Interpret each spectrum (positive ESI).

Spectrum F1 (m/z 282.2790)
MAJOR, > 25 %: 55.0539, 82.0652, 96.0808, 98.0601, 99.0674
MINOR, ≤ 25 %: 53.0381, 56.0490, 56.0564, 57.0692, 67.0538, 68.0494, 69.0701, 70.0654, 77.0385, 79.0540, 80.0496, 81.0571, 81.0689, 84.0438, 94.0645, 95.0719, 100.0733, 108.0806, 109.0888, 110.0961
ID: Likely formula C18H35NO ([M+H]+, ion C18H36NO+). Estimated probability 0.93. RT 590 s.
Peaks:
- 110.0961 C7H12N+ loss of C11H24O
- 108.0806 C7H10N+ loss of C11H26O
- 98.0601 C5H8NO+ loss of C13H28
- 96.0808 C6H10N+ loss of C12H26O
- 94.0645 C6H8N+ loss of C12H28O
- 84.0438 C4H6NO+ loss of C14H30
- 82.0652 C5H8N+
- 81.0689 C6H9+
- 80.0496 C5H6N+
- 79.0540 C6H7+
- 77.0385 C6H5+
- 70.0654 C4H8N+
- 69.0701 C5H9+
- 68.0494 C4H6N+
- 67.0538 C5H7+
- 57.0692 C4H9+
- 56.0490 C3H6N+
- 55.0539 C4H7+
- 53.0381 C4H5+

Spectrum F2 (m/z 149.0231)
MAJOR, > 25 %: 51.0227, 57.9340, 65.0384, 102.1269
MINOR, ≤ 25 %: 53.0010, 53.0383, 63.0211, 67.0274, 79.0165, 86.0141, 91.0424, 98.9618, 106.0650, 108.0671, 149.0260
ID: Composition C8H5O3+; not identified further. Estimated probability 0.96. RT 980 s.
Peaks:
- 65.0384 C5H5+ loss of C3O3
- 51.0227 C4H3+ loss of C4H2O3

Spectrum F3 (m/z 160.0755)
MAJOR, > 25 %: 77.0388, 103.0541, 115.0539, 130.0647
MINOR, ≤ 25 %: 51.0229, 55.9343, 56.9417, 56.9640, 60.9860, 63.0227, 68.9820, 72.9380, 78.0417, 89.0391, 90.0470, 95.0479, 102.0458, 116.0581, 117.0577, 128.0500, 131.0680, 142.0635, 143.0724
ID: Likely formula C10H9NO ([M+H]+, ion C10H10NO+). Estimated probability 0.98. RT 35 s.
Peaks:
- 130.0647 C9H8N+ loss of CH2O
- 128.0500 C9H6N+ loss of CH4O
- 115.0539 C9H7+ loss of CH3NO
- 103.0541 C8H7+ loss of C2H3NO
- 102.0458 C8H6+•
- 89.0391 C7H5+ loss of C3H5NO
- 77.0388 C6H5+ loss of C4H5NO
- 63.0227 C5H3+ loss of C5H7NO
- 51.0229 C4H3+ loss of C6H7NO

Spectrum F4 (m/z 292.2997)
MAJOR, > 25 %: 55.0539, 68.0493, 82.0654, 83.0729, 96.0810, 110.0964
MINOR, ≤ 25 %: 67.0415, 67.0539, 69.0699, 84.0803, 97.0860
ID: Likely formula C20H37N ([M+H]+, ion C20H38N+). Estimated probability 0.95. RT 658 s.
Chance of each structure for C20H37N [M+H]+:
- CCCCCCC=CCCCCCCCC1CCN=C1C (in silico) (10%)
- not listed (90%)
Peaks:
- 110.0964 C7H12N+ loss of C13H26
- 96.0810 C6H10N+ loss of C14H28
- 84.0803 C5H10N+
- 82.0654 C5H8N+
- 69.0699 C5H9+
- 68.0493 C4H6N+
- 67.0539 C5H7+
- 55.0539 C4H7+

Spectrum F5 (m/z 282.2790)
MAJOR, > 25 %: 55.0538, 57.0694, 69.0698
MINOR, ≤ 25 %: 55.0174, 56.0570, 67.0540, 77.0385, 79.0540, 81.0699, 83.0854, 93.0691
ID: Composition C18H36NO+; not identified further. Class: Fatty Acyls. Estimated probability 1.00. RT 882 s.
Peaks:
- 93.0691 C7H9+ loss of C11H27NO
- 83.0854 C6H11+ loss of C12H25NO
- 81.0699 C6H9+
- 79.0540 C6H7+
- 77.0385 C6H5+
- 69.0698 C5H9+
- 67.0540 C5H7+
- 57.0694 C4H9+
- 55.0538 C4H7+
- 55.0174 C3H3O+

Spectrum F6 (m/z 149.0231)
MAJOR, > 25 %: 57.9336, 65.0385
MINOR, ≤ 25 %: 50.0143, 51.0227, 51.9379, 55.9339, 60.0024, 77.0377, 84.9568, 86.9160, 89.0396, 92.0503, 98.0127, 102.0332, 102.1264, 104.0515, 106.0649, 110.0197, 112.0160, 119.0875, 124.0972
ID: Composition C8H5O3+; not identified further. Estimated probability 0.91. RT 860 s.
Peaks:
- 77.0377 C6H5+ loss of C2O3
- 65.0385 C5H5+ loss of C3O3
- 51.0227 C4H3+ loss of C4H2O3
- 50.0143 C4H2+•

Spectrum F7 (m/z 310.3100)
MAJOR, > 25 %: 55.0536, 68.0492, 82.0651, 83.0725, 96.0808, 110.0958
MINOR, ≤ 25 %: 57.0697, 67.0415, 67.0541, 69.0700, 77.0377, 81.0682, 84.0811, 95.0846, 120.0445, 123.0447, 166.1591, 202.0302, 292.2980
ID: Likely formula C20H39NO ([M+H]+, ion C20H40NO+). Estimated probability 0.91. RT 516 s.
Peaks:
- 166.1591 C11H20N+ loss of C9H20O
- 110.0958 C7H12N+
- 96.0808 C6H10N+
- 95.0846 C7H11+
- 84.0811 C5H10N+
- 82.0651 C5H8N+
- 77.0377 C6H5+
- 69.0700 C5H9+
- 68.0492 C4H6N+
- 67.0541 C5H7+
- 57.0697 C4H9+
- 55.0536 C4H7+

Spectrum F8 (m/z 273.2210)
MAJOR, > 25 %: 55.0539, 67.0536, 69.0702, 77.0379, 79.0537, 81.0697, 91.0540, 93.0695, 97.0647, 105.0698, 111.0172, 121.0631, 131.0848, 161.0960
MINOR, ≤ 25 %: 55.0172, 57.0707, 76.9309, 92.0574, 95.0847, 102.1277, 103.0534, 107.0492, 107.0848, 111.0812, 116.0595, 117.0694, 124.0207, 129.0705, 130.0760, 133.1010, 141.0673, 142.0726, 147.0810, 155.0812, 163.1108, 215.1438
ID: Likely formula C19H28O ([M+H]+, ion C19H29O+). Estimated probability 0.93. RT 916 s.
Peaks:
- 163.1108 C11H15O+ loss of C8H14
- 161.0960 C11H13O+ loss of C8H16
- 147.0810 C10H11O+ loss of C9H18
- 133.1010 C10H13+ loss of C9H16O
- 131.0848 C10H11+ loss of C9H18O
- 129.0705 C10H9+ loss of C9H20O
- 117.0694 C9H9+ loss of C10H20O
- 111.0812 C7H11O+ loss of C12H18
- 107.0848 C8H11+ loss of C11H18O
- 107.0492 C7H7O+ loss of C12H22
- 105.0698 C8H9+ loss of C11H20O
- 103.0534 C8H7+ loss of C11H22O
- 97.0647 C6H9O+ loss of C13H20
- 95.0847 C7H11+ loss of C12H18O
- 93.0695 C7H9+ loss of C12H20O
- 91.0540 C7H7+ loss of C12H22O
- 81.0697 C6H9+ loss of C13H20O
- 79.0537 C6H7+ loss of C13H22O
- 77.0379 C6H5+ loss of C13H24O
- 69.0702 C5H9+
- 67.0536 C5H7+
- 57.0707 C4H9+
- 55.0539 C4H7+
- 55.0172 C3H3O+

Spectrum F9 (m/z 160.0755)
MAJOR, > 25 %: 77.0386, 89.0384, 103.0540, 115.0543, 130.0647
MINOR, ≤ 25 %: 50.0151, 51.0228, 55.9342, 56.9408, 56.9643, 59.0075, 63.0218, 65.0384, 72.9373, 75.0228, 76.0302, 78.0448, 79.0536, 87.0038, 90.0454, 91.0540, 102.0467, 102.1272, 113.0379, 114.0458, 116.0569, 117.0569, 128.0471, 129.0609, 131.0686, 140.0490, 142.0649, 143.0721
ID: Likely formula C10H9NO ([M+H]+, ion C10H10NO+). Estimated probability 0.99. RT 90 s.
Peaks:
- 142.0649 C10H8N+ loss of H2O
- 130.0647 C9H8N+ loss of CH2O
- 115.0543 C9H7+ loss of CH3NO
- 113.0379 C9H5+ loss of CH5NO
- 103.0540 C8H7+ loss of C2H3NO
- 102.0467 C8H6+•
- 91.0540 C7H7+ loss of C3H3NO
- 90.0454 C7H6+•
- 89.0384 C7H5+ loss of C3H5NO
- 79.0536 C6H7+ loss of C4H3NO
- 77.0386 C6H5+ loss of C4H5NO
- 65.0384 C5H5+ loss of C5H5NO
- 51.0228 C4H3+ loss of C6H7NO

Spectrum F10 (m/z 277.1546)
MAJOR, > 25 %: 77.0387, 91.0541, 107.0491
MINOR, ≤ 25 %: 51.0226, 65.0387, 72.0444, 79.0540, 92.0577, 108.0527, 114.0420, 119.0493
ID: C15H20N2O3, [M+H]+: Cyclo(Tyr-Leu) or an isomer (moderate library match). CC(C)CC1NC(=O)C(Cc2ccc(O)cc2)NC1=O. (Organic acids and derivatives > Carboxylic acids and derivatives). RT 186 s.
Peaks:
- 119.0493 C8H7O+ loss of C7H14N2O2
- 107.0491 C7H7O+ loss of C8H14N2O2
- 91.0541 C7H7+ loss of C8H14N2O3
- 79.0540 C6H7+ loss of C9H14N2O3
- 77.0387 C6H5+
- 72.0444 C3H6NO+

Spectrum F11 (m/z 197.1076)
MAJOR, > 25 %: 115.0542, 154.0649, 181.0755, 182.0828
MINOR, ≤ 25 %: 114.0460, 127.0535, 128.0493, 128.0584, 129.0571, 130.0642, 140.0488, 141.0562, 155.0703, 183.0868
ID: Likely formula C13H12N2 ([M+H]+, ion C13H13N2+). Estimated probability 0.98. RT 229 s.
Chance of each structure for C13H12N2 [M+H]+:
- Ethylbeta-carboline, CCc1nccc2c1[nH]c1ccccc12 (44%)
- not listed (56%)
Peaks:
- 182.0828 C12H10N2+•
- 181.0755 C12H9N2+ loss of CH4
- 154.0649 C11H8N+ loss of C2H5N
- 140.0488 C10H6N+ loss of C3H7N
- 130.0642 C9H8N+ loss of C4H5N
- 128.0493 C9H6N+ loss of C4H7N
- 127.0535 C10H7+ loss of C3H6N2
- 115.0542 C9H7+ loss of C4H6N2

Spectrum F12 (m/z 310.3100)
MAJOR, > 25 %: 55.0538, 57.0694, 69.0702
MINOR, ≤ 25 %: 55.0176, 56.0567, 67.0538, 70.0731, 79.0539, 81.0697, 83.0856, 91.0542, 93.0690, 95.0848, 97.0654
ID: Composition C20H40NO+; not identified further. Estimated probability 0.98. RT 983 s.
Peaks:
- 97.0654 C6H9O+
- 95.0848 C7H11+
- 93.0690 C7H9+
- 91.0542 C7H7+
- 83.0856 C6H11+
- 81.0697 C6H9+
- 79.0539 C6H7+
- 69.0702 C5H9+
- 67.0538 C5H7+
- 57.0694 C4H9+
- 55.0538 C4H7+
- 55.0176 C3H3O+

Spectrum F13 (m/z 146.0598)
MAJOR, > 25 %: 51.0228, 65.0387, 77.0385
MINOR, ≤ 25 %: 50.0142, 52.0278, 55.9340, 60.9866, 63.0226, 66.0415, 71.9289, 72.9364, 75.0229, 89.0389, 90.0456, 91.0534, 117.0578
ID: Composition C9H8NO+; not identified further. Estimated probability 0.99. RT 130 s.
Peaks:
- 91.0534 C7H7+ loss of C2HNO
- 90.0456 C7H6+•
- 89.0389 C7H5+ loss of C2H3NO
- 77.0385 C6H5+ loss of C3H3NO
- 65.0387 C5H5+ loss of C4H3NO
- 63.0226 C5H3+ loss of C4H5NO
- 51.0228 C4H3+ loss of C5H5NO

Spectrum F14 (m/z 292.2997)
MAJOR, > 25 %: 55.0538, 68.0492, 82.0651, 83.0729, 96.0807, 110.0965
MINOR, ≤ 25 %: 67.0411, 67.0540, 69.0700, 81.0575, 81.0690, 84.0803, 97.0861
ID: Likely formula C20H37N ([M+H]+, ion C20H38N+). Estimated probability 0.95. RT 691 s.
Chance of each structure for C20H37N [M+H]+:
- CCCCCCC=CCCCCCCCC1CCN=C1C (in silico) (10%)
- not listed (90%)
Peaks:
- 110.0965 C7H12N+ loss of C13H26
- 96.0807 C6H10N+ loss of C14H28
- 84.0803 C5H10N+
- 82.0651 C5H8N+
- 81.0690 C6H9+
- 69.0700 C5H9+
- 68.0492 C4H6N+
- 67.0540 C5H7+
- 55.0538 C4H7+

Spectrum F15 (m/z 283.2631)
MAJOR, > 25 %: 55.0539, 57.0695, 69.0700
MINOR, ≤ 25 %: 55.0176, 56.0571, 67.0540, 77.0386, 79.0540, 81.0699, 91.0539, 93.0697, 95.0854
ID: Composition C18H35O2+; not identified further. Class: Fatty Acyls. Estimated probability 1.00. RT 759 s.
Peaks:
- 95.0854 C7H11+ loss of C11H24O2
- 93.0697 C7H9+ loss of C11H26O2
- 91.0539 C7H7+ loss of C11H28O2
- 81.0699 C6H9+
- 79.0540 C6H7+
- 77.0386 C6H5+
- 69.0700 C5H9+
- 67.0540 C5H7+
- 57.0695 C4H9+
- 55.0539 C4H7+
- 55.0176 C3H3O+

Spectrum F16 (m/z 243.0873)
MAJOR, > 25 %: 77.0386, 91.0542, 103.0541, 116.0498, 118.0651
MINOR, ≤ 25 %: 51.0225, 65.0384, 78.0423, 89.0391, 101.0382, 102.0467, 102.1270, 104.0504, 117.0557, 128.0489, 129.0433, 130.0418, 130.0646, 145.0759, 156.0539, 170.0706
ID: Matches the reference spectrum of lumichrome. Formula C12H10N4O2, ion [M+H]+, structure Cc1cc2nc3nc(O)nc(O)c3nc2cc1C. Compound class: Organoheterocyclic compounds > Pteridines and derivatives. RT 272 s.
Peaks:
- 170.0706 C10H8N3+ loss of C2H3NO2
- 145.0759 C9H9N2+ loss of C3H2N2O2
- 130.0646 C9H8N+ loss of C3H3N3O2
- 128.0489 C9H6N+ loss of C3H5N3O2
- 118.0651 C8H8N+ loss of C4H3N3O2
- 116.0498 C8H6N+ loss of C4H5N3O2
- 103.0541 C8H7+ loss of C4H4N4O2
- 101.0382 C8H5+ loss of C4H6N4O2
- 91.0542 C7H7+ loss of C5H4N4O2
- 89.0391 C7H5+ loss of C5H6N4O2
- 77.0386 C6H5+ phenyl
- 65.0384 C5H5+ loss of C7H6N4O2
- 51.0225 C4H3+ loss of C8H8N4O2

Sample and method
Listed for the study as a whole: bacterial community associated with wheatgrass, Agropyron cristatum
MS platform: Agilent iFunnel 6550 Q-ToF LC/MS System
Study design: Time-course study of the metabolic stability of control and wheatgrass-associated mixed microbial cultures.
Material: mixed microbial culture
Project: Metabolic output from Wheatgrass Mixed Microbial Culture
